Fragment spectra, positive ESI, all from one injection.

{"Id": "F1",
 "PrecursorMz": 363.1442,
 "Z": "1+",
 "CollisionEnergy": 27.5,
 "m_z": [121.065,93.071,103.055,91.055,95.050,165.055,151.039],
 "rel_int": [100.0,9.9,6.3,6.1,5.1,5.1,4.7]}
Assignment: The ion is C19H23O7+. (p = 1.00).

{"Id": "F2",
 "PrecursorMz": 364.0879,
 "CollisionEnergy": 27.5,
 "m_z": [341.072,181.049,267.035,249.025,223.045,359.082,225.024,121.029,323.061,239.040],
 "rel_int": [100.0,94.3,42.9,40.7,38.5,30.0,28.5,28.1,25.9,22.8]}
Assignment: Not annotated.

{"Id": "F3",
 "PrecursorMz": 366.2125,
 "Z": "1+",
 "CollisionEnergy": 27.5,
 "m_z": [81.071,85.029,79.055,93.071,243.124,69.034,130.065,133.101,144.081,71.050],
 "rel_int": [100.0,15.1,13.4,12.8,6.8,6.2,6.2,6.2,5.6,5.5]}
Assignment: Assigned ions: 133.101 C10H13+, 93.071 C7H9+, 85.029 C4H5O2+, 81.071 C6H9+, 79.055 C6H7+, 69.034 C4H5O+. Ion C16H32NO8+, likely [M+NH4]+ of C16H28O8; structure open. (p = 0.97).

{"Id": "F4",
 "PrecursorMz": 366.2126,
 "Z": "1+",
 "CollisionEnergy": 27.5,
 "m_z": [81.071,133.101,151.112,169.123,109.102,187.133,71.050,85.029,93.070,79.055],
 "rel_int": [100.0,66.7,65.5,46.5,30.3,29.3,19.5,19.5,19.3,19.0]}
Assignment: Main product ions: 151.112 C10H15O+, 133.101 C10H13+, 81.071 C6H9+. Ion C16H32NO8+, likely [M+NH4]+ of C16H28O8; structure open. (p = 0.97).

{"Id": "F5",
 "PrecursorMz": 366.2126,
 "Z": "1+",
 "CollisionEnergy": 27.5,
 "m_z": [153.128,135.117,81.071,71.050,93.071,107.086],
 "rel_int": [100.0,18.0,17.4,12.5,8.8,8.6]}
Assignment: Fragment formulas: 153.128 C10H17O+, 135.117 C10H15+. Ion C16H32NO8+, likely [M+NH4]+ of C16H28O8; structure open. (p = 0.98).

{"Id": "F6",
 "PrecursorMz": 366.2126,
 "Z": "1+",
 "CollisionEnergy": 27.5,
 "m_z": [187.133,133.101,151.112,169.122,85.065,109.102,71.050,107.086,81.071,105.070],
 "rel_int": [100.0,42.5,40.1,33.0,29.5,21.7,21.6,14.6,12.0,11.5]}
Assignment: Main product ions: 187.133 C10H19O3+, 169.122 C10H17O2+, 151.112 C10H15O+, 133.101 C10H13+. Ion C16H32NO8+, likely [M+NH4]+ of C16H28O8; structure open. (p = 0.99).

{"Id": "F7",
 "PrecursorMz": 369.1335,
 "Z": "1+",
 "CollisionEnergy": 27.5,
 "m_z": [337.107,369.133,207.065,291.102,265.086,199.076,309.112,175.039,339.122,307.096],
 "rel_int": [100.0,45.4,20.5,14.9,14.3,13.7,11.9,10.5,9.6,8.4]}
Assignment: Peaks explained: 337.107 C20H17O5+, 291.102 C19H15O3+, 207.065 C11H11O4+. The ion is C21H21O6+. (p = 1.00).

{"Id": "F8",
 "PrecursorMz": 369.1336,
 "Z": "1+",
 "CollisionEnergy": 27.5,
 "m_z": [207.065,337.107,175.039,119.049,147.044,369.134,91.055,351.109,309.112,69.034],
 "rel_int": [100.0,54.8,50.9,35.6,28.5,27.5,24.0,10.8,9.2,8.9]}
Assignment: Assigned ions: 337.107 C20H17O5+, 207.065 C11H11O4+, 175.039 C10H7O3+, 147.044 C9H7O2+, 119.049 C8H7O+, 91.055 C7H7+. The ion is C21H21O6+. (p = 0.96).

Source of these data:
Source given for the study: Osmanthus fragrans
MS platform: Q Exactive
Title: Reference metabolome of Osmanthus fragrans, several tissues, redundant spectra removed
